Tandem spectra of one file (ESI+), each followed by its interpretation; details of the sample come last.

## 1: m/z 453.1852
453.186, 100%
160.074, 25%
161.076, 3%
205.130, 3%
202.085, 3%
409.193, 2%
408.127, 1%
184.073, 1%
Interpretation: C21H29N2O9+; most likely C21H28N2O9 as [M+H]+. No structure assigned. RT 1.4 min.
Structure candidates for C21H28N2O9 [M+H]+, most likely first: CN(C)CCc1c[nH]c2ccc(OC3OC(COC(=O)CC(=O)O)C(O)C(O)C3O)cc12 (in silico) 0.12; CN(C)CCc1c[nH]c2cccc(OC3OC(COC(=O)CC(=O)O)C(O)C(O)C3O)c12 (in silico) 0.06; not listed 0.82
Peak formulas, by exact mass: m/z 160.074 C10H10NO+; m/z 202.085 C12H12NO2+; m/z 408.127 C19H22NO9+ loss of C2H7N; m/z 409.193 C20H29N2O7+ loss of CO2; m/z 453.186 C21H29N2O9+ precursor

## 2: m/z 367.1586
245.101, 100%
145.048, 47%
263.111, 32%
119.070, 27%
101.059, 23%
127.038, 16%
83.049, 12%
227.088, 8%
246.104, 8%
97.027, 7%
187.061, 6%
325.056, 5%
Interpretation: C15H27O10+; most likely C15H26O10 as [M+H]+. No structure assigned. Likely class: Saccharolipids. RT 1.9 min.
Peak formulas, by exact mass: m/z 83.049 C5H7O+; m/z 97.027 C5H5O2+; m/z 101.059 C5H9O2+; m/z 119.070 C5H11O3+; m/z 127.038 C6H7O3+; m/z 145.048 C6H9O4+; m/z 187.061 C8H11O5+ loss of C7H16O5; m/z 245.101 C11H17O6+ loss of C4H10O4; m/z 263.111 C11H19O7+ loss of C4H8O3

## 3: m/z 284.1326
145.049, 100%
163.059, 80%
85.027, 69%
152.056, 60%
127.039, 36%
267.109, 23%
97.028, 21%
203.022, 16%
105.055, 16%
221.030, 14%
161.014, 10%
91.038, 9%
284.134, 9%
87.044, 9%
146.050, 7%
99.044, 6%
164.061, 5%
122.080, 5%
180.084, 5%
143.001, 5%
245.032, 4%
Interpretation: Composition C10H22NO8+; not identified further. RT 0.6 min.
Peak formulas, by exact mass: m/z 85.027 C4H5O2+ loss of C6H17NO6; m/z 87.044 C4H7O2+ loss of C6H15NO6; m/z 91.038 C3H7O3+ loss of C7H15NO5; m/z 97.028 C5H5O2+ loss of C5H17NO6; m/z 99.044 C5H7O2+ loss of C5H15NO6; m/z 105.055 C4H9O3+ loss of C6H13NO5; m/z 127.039 C6H7O3+ loss of C4H15NO5; m/z 145.049 C6H9O4+ loss of C4H13NO4; m/z 152.056 C4H10NO5+ loss of C6H12O3; m/z 163.059 C6H11O5+ loss of C4H11NO3; m/z 267.109 C10H19O8+ loss of NH3; m/z 284.134 C10H22NO8+ precursor

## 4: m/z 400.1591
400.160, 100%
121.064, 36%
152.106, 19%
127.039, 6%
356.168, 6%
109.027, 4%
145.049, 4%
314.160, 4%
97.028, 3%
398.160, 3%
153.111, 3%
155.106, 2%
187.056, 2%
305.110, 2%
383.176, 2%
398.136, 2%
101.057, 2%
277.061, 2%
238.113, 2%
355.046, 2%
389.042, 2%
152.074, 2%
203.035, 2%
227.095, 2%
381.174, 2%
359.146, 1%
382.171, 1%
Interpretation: C18H26NO9+; most likely C18H25NO9 as [M+H]+. No structure assigned. Likely class: Organooxygen compounds. RT 1.3 min.
Structure candidates for C18H25NO9 [M+H]+, most likely first: CNCCc1ccc(OC2OC(COC(=O)CC(=O)O)C(O)C(O)C2O)cc1 (in silico) 0.22; not listed 0.78
Peak formulas, by exact mass: m/z 97.028 C5H5O2+; m/z 109.027 C6H5O2+; m/z 121.064 C8H9O+; m/z 127.039 C6H7O3+; m/z 145.049 C6H9O4+; m/z 152.106 C9H14NO+; m/z 155.106 C9H15O2+; m/z 203.035 C11H7O4+ loss of C7H19NO5; m/z 314.160 C15H24NO6+ loss of C3H2O3; m/z 356.168 C17H26NO7+ loss of CO2; m/z 400.160 C18H26NO9+ precursor

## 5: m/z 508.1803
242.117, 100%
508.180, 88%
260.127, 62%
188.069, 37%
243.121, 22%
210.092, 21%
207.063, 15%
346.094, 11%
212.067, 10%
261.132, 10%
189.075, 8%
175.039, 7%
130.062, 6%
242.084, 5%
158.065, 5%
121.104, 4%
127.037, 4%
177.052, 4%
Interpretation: C24H30NO11+; most likely C24H29NO11 as [M+H]+. No structure assigned. Likely class: Quinolines and derivatives. RT 2.4 min.
Peak formulas, by exact mass: m/z 175.039 C10H7O3+; m/z 188.069 C11H10NO2+; m/z 207.063 C11H11O4+; m/z 210.092 C14H12NO+; m/z 242.117 C15H16NO2+; m/z 260.127 C15H18NO3+; m/z 346.094 C17H16NO7+ loss of C7H14O4; m/z 508.180 C24H30NO11+ precursor

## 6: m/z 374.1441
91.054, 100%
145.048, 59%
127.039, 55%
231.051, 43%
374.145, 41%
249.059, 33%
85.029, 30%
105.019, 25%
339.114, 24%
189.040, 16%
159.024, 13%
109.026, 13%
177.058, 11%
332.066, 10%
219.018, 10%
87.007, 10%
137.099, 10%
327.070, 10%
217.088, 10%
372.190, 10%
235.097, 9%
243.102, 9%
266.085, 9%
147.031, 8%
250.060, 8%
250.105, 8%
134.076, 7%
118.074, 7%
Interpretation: C16H24NO9+; most likely C16H20O9 as [M+NH4]+. No structure assigned. RT 2.4 min.
Structure candidates for C16H20O9 [M+NH4]+, most likely first: O=C(O)CC(=O)OCC1OC(OCc2ccccc2)C(O)C(O)C1O 0.49; not listed 0.51
Peak formulas, by exact mass: m/z 85.029 C4H5O2+; m/z 87.007 C3H3O3+; m/z 91.054 C7H7+; m/z 105.019 C3H5O4+; m/z 127.039 C6H7O3+; m/z 145.048 C6H9O4+; m/z 189.040 C7H9O6+ loss of C9H15NO3; m/z 231.051 C9H11O7+ loss of C7H13NO2; m/z 235.097 C13H15O4+ loss of C3H9NO5; m/z 243.102 C15H15O3+ loss of CH9NO6; m/z 249.059 C9H13O8+ loss of C7H11NO; m/z 266.085 C9H16NO8+ loss of C7H8O; m/z 374.145 C16H24NO9+ precursor

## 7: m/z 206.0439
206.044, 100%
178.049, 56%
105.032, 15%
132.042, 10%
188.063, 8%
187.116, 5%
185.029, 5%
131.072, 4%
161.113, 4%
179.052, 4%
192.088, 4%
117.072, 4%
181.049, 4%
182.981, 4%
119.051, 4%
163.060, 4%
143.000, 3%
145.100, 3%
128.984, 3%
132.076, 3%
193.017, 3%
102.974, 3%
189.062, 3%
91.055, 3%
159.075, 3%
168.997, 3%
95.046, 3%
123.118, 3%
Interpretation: C10H8NO4+; most likely C10H7NO4 as [M+H]+. No structure assigned. RT 1.5 min.
Structure candidates for C10H7NO4 [M+H]+, most likely first: xanthurenic acid, O=C(O)c1cc(O)c2cccc(O)c2n1 0.34; 6-hydroxykynurenic acid, O=C(O)c1cc(=O)c2cc(O)ccc2[nH]1 0.04; not listed 0.62
Peak formulas, by exact mass: m/z 91.055 C7H7+ loss of C3HNO4; m/z 105.032 C7H5O+ loss of C3H3NO3; m/z 178.049 C9H8NO3+ loss of CO; m/z 206.044 C10H8NO4+ precursor

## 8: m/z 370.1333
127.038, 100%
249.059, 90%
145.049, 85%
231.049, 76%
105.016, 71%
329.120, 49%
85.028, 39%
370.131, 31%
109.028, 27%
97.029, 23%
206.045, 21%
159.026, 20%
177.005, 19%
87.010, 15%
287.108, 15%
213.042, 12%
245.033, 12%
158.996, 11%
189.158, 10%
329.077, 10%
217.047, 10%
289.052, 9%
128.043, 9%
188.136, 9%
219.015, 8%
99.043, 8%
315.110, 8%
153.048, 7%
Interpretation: Composition C13H24NO11+; not identified further. RT 1.4 min.
Peak formulas, by exact mass: m/z 85.028 C4H5O2+; m/z 97.029 C5H5O2+; m/z 99.043 C5H7O2+; m/z 109.028 C6H5O2+; m/z 127.038 C6H7O3+; m/z 145.049 C6H9O4+; m/z 206.045 C10H8NO4+ loss of C3H16O7; m/z 249.059 C9H13O8+ loss of C4H11NO3; m/z 370.131 C13H24NO11+ precursor

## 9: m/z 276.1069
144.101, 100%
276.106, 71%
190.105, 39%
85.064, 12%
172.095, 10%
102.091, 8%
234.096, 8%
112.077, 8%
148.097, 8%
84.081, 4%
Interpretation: C11H18NO7+; most likely C11H17NO7 as [M+H]+. No structure assigned. Likely class: Carboxylic acids and derivatives. RT 1.5 min.
Peak formulas, by exact mass: m/z 84.081 C5H10N+ loss of C6H8O7; m/z 85.064 C5H9O+ loss of C6H9NO6; m/z 102.091 C5H12NO+ loss of C6H6O6; m/z 144.101 C7H14NO2+ loss of C4H4O5; m/z 148.097 C6H14NO3+ loss of C5H4O4; m/z 234.096 C9H16NO6+ loss of C2H2O; m/z 276.106 C11H18NO7+ precursor

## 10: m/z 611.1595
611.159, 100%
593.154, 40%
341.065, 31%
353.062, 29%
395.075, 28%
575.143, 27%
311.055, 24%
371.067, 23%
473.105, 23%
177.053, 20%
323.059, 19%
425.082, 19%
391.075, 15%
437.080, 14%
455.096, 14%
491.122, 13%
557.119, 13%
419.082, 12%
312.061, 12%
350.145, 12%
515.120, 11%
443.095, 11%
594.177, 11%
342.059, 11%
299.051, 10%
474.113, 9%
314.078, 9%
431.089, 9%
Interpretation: Composition C27H31O16+; not identified further. RT 1.9 min.
Peak formulas, by exact mass: m/z 177.053 C10H9O3+; m/z 311.055 C17H11O6+; m/z 323.059 C11H15O11+; m/z 341.065 C18H13O7+; m/z 371.067 C8H19O16+; m/z 391.075 C11H19O15+; m/z 419.082 C16H19O13+ loss of C11H12O3; m/z 443.095 C22H19O10+ loss of C5H12O6; m/z 473.105 C23H21O11+ loss of C4H10O5; m/z 491.122 C23H23O12+ loss of C4H8O4; m/z 515.120 C25H23O12+ loss of C2H8O4; m/z 575.143 C27H27O14+ loss of 2 H2O; m/z 593.154 C27H29O15+ loss of H2O; m/z 611.159 C27H31O16+ precursor

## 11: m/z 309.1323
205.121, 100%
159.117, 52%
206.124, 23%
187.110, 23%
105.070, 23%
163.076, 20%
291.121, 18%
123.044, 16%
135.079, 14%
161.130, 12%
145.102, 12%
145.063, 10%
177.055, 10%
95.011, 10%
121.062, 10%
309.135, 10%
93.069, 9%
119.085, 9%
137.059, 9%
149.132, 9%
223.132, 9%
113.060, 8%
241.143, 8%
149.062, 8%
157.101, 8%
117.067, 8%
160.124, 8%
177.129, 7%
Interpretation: Composition C16H21O6+; not identified further. RT 2.0 min.
Peak formulas, by exact mass: m/z 93.069 C7H9+; m/z 105.070 C8H9+; m/z 113.060 C6H9O2+ loss of C10H12O4; m/z 119.085 C9H11+ loss of C7H10O6; m/z 123.044 C7H7O2+ loss of C9H14O4; m/z 135.079 C9H11O+ loss of C7H10O5; m/z 137.059 C8H9O2+ loss of C8H12O4; m/z 145.063 C10H9O+ loss of C6H12O5; m/z 145.102 C11H13+ loss of C5H8O6; m/z 149.132 C11H17+ loss of C5H4O6; m/z 157.101 C12H13+ loss of C4H8O6; m/z 159.117 C12H15+ loss of C4H6O6; m/z 163.076 C10H11O2+ loss of C6H10O4; m/z 177.055 C10H9O3+ loss of C6H12O3; m/z 177.129 C12H17O+ loss of C4H4O5; m/z 205.121 C13H17O2+ loss of C3H4O4; m/z 223.132 C13H19O3+ loss of C3H2O3; m/z 291.121 C16H19O5+ loss of H2O; m/z 309.135 C16H21O6+ precursor

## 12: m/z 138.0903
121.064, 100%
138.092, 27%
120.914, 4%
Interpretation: Composition C8H12NO+; not identified further. RT 0.5 min.
Peak formulas, by exact mass: m/z 121.064 C8H9O+ loss of NH3; m/z 138.092 C8H12NO+ precursor

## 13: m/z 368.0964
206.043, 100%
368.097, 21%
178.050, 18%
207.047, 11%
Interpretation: C16H18NO9+; most likely C16H17NO9 as [M+H]+. No structure assigned. RT 1.3 min.
Structure candidates for C16H17NO9 [M+H]+, most likely first: Xanthurenate-8-O-glucoside, O=C(O)c1cc(O)c2cccc(OC3OC(CO)C(O)C(O)C3O)c2n1 0.16; not listed 0.84
Peak formulas, by exact mass: m/z 178.050 C9H8NO3+ loss of C7H10O6; m/z 206.043 C10H8NO4+ loss of C6H10O5; m/z 368.097 C16H18NO9+ precursor

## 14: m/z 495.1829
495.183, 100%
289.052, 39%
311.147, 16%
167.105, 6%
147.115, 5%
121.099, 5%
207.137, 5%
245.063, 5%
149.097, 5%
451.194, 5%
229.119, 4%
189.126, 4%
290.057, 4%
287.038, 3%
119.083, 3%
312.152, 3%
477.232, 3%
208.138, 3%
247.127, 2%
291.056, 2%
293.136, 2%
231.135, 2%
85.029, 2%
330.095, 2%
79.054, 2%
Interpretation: C22H32NaO11+; most likely C22H32O11 as [M+Na]+. No structure assigned. RT 2.4 min.
Peak formulas, by exact mass: m/z 79.054 C6H7+; m/z 85.029 C4H5O2+; m/z 149.097 C10H13O+; m/z 229.119 C13H18NaO2+; m/z 231.135 C13H20NaO2+; m/z 289.052 C9H14NaO9+; m/z 451.194 C21H32NaO9+ loss of CO2; m/z 495.183 C22H32NaO11+ precursor

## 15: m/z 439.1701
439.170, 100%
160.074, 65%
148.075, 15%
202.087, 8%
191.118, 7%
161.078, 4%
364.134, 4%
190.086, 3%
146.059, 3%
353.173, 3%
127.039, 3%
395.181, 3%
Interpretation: C20H27N2O9+; most likely C20H26N2O9 as [M+H]+. No structure assigned. RT 1.4 min.
Structure candidates for C20H26N2O9 [M+H]+, most likely first: CNCCc1c[nH]c2ccc(OC3OC(COC(=O)CC(=O)O)C(O)C(O)C3O)cc12 (in silico) 0.18; not listed 0.82
Peak formulas, by exact mass: m/z 127.039 C6H7O3+; m/z 146.059 C9H8NO+; m/z 148.075 C9H10NO+; m/z 160.074 C10H10NO+; m/z 190.086 C11H12NO2+; m/z 191.118 C11H15N2O+; m/z 202.087 C12H12NO2+; m/z 353.173 C17H25N2O6+ loss of C3H2O3; m/z 395.181 C19H27N2O7+ loss of CO2; m/z 439.170 C20H27N2O9+ precursor

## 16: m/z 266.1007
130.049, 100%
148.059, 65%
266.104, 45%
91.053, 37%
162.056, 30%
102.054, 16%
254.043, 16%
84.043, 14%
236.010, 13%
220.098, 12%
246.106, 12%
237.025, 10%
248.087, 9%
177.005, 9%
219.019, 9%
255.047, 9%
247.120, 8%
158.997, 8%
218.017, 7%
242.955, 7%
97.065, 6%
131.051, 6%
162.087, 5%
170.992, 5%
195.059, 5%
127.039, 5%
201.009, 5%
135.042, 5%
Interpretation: C13H16NO5+; most likely C13H15NO5 as [M+H]+. No structure assigned. Likely class: Carboxylic acids and derivatives. RT 2.1 min.
Structure candidates for C13H15NO5 [M+H]+, most likely first: N-Phenylacetylglutamic acid, O=C(O)CCC(NC(=O)Cc1ccccc1)C(=O)O 0.21; CC(C(=O)O)C(NC(=O)Cc1ccccc1)C(=O)O (in silico) 0.04; not listed 0.75
Peak formulas, by exact mass: m/z 91.053 C7H7+ loss of C6H9NO5; m/z 97.065 C6H9O+ loss of C7H7NO4; m/z 102.054 C4H8NO2+ loss of C9H8O3; m/z 127.039 C6H7O3+ loss of C7H9NO2; m/z 130.049 C5H8NO3+ loss of C8H8O2; m/z 148.059 C5H10NO4+ loss of C8H6O; m/z 162.056 C9H8NO2+ loss of C4H8O3; m/z 220.098 C12H14NO3+ loss of CH2O2; m/z 266.104 C13H16NO5+ precursor

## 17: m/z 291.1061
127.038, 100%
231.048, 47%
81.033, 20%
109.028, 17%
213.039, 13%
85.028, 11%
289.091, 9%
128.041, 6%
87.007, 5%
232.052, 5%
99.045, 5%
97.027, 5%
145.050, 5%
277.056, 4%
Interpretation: Composition C12H19O8+; not identified further. Likely class: Organooxygen compounds. RT 1.5 min.
Structure candidates for C12H20O9 [M+H-H2O]+, most likely first: CC(C)OC1OC(COC(=O)CC(=O)O)C(O)C(O)C1O (in silico) 0.18; not listed 0.82
Peak formulas, by exact mass: m/z 81.033 C5H5O+; m/z 85.028 C4H5O2+; m/z 87.007 C3H3O3+; m/z 97.027 C5H5O2+ loss of C7H14O6; m/z 99.045 C5H7O2+ loss of C7H12O6; m/z 109.028 C6H5O2+ loss of C6H14O6; m/z 127.038 C6H7O3+ loss of C6H12O5; m/z 145.050 C6H9O4+ loss of C6H10O4; m/z 213.039 C9H9O6+ loss of C3H10O2

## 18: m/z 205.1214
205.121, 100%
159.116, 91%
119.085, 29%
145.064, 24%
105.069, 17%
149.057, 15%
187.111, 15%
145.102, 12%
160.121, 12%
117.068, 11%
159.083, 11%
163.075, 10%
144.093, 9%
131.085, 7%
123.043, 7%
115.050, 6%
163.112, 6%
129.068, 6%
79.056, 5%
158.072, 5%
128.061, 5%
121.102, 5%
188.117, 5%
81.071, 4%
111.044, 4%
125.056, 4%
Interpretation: Composition C13H17O2+; not identified further. RT 2.0 min.
Peak formulas, by exact mass: m/z 81.071 C6H9+ loss of C7H8O2; m/z 105.069 C8H9+ loss of C5H8O2; m/z 111.044 C6H7O2+ loss of C7H10; m/z 119.085 C9H11+ loss of C4H6O2; m/z 121.102 C9H13+ loss of C4H4O2; m/z 123.043 C7H7O2+ loss of C6H10; m/z 131.085 C10H11+ loss of C3H6O2; m/z 145.064 C10H9O+ loss of C3H8O; m/z 145.102 C11H13+ loss of C2H4O2; m/z 159.116 C12H15+ loss of CH2O2; m/z 163.075 C10H11O2+ loss of C3H6; m/z 163.112 C11H15O+ loss of C2H2O; m/z 187.111 C13H15O+ loss of H2O; m/z 205.121 C13H17O2+ precursor

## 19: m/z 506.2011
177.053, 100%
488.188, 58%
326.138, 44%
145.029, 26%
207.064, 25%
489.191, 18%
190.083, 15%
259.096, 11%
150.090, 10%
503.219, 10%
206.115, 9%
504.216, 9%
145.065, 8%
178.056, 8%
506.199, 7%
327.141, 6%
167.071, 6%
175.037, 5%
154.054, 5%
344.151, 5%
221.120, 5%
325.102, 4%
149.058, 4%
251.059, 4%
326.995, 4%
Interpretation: C25H32NO10+; most likely C25H31NO10 as [M+H]+. No structure assigned. RT 2.2 min.
Peak formulas, by exact mass: m/z 145.029 C9H5O2+; m/z 145.065 C10H9O+; m/z 150.090 C9H12NO+; m/z 167.071 C9H11O3+; m/z 177.053 C10H9O3+; m/z 207.064 C11H11O4+; m/z 259.096 C15H15O4+; m/z 326.138 C19H20NO4+ loss of C6H12O6; m/z 344.151 C19H22NO5+ loss of C6H10O5; m/z 488.188 C25H30NO9+ loss of H2O; m/z 506.199 C25H32NO10+ precursor

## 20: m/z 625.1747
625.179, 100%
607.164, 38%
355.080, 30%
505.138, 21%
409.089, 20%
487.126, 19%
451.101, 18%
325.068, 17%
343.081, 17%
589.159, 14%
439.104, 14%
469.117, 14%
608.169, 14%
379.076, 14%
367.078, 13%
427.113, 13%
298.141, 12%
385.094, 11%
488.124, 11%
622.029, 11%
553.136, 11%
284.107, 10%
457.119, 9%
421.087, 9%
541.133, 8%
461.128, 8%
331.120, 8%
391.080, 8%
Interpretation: Composition C28H33O16+; not identified further. RT 2.2 min.
Peak formulas, by exact mass: m/z 325.068 C18H13O6+; m/z 331.120 C18H19O6+; m/z 343.081 C18H15O7+; m/z 355.080 C19H15O7+; m/z 367.078 C20H15O7+; m/z 427.113 C26H19O6+ loss of C2H14O10; m/z 439.104 C16H23O14+ loss of C12H10O2; m/z 457.119 C16H25O15+ loss of C12H8O; m/z 461.128 C19H25O13+ loss of C9H8O3; m/z 469.117 C17H25O15+ loss of C11H8O; m/z 505.138 C24H25O12+ loss of C4H8O4; m/z 541.133 C27H25O12+ loss of CH8O4; m/z 553.136 C28H25O12+ loss of H8O4; m/z 589.159 C28H29O14+ loss of 2 H2O; m/z 607.164 C28H31O15+ loss of H2O; m/z 625.179 C28H33O16+ precursor

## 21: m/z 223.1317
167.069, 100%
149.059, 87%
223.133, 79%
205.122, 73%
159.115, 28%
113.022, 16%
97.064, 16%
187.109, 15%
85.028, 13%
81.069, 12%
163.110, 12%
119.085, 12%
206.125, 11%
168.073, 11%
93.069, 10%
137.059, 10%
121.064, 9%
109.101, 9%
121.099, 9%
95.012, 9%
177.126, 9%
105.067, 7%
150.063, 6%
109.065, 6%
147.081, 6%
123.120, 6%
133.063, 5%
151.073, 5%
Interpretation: Composition C13H19O3+; not identified further. RT 2.0 min.
Peak formulas, by exact mass: m/z 81.069 C6H9+ loss of C7H10O3; m/z 85.028 C4H5O2+ loss of C9H14O; m/z 93.069 C7H9+ loss of C6H10O3; m/z 95.012 C5H3O2+ loss of C8H16O; m/z 97.064 C6H9O+ loss of C7H10O2; m/z 109.065 C7H9O+ loss of C6H10O2; m/z 109.101 C8H13+ loss of C5H6O3; m/z 113.022 C5H5O3+ loss of C8H14; m/z 119.085 C9H11+ loss of C4H8O3; m/z 121.064 C8H9O+ loss of C5H10O2; m/z 133.063 C9H9O+ loss of C4H10O2; m/z 137.059 C8H9O2+ loss of C5H10O; m/z 147.081 C10H11O+ loss of C3H8O2; m/z 149.059 C9H9O2+ loss of C4H10O; m/z 159.115 C12H15+ loss of CH2O2 + H2O; m/z 163.110 C11H15O+ loss of C2H4O2; m/z 167.069 C9H11O3+ loss of C4H8; m/z 177.126 C12H17O+ loss of CH2O2; m/z 205.122 C13H17O2+ loss of H2O; m/z 223.133 C13H19O3+ precursor

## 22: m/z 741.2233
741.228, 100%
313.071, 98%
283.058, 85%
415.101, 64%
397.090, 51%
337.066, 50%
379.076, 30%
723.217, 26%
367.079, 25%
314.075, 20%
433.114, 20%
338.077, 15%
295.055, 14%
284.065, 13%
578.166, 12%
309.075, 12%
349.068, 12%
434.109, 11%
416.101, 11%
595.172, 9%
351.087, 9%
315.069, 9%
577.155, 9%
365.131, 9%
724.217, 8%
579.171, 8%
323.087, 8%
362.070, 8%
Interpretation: C33H41O19+; most likely C33H40O19 as [M+H]+. No structure assigned. RT 2.3 min.
Peak formulas, by exact mass: m/z 283.058 C16H11O5+; m/z 309.075 C18H13O5+; m/z 313.071 C17H13O6+; m/z 315.069 C13H15O9+; m/z 349.068 C20H13O6+; m/z 351.087 C20H15O6+; m/z 367.079 C20H15O7+; m/z 397.090 C21H17O8+; m/z 415.101 C21H19O9+; m/z 433.114 C21H21O10+; m/z 577.155 C27H29O14+ loss of C6H12O5; m/z 579.171 C27H31O14+ loss of C6H10O5; m/z 723.217 C33H39O18+ loss of H2O; m/z 741.228 C33H41O19+ precursor

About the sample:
Organism: Citrus sinensis
MS platform: maXis 4G
Preparation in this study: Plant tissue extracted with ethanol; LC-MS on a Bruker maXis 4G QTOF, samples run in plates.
Material: Budwood
Hlb disease rating: 3
Strain: Valencia
Genotype: rootstock: Swingle
Project: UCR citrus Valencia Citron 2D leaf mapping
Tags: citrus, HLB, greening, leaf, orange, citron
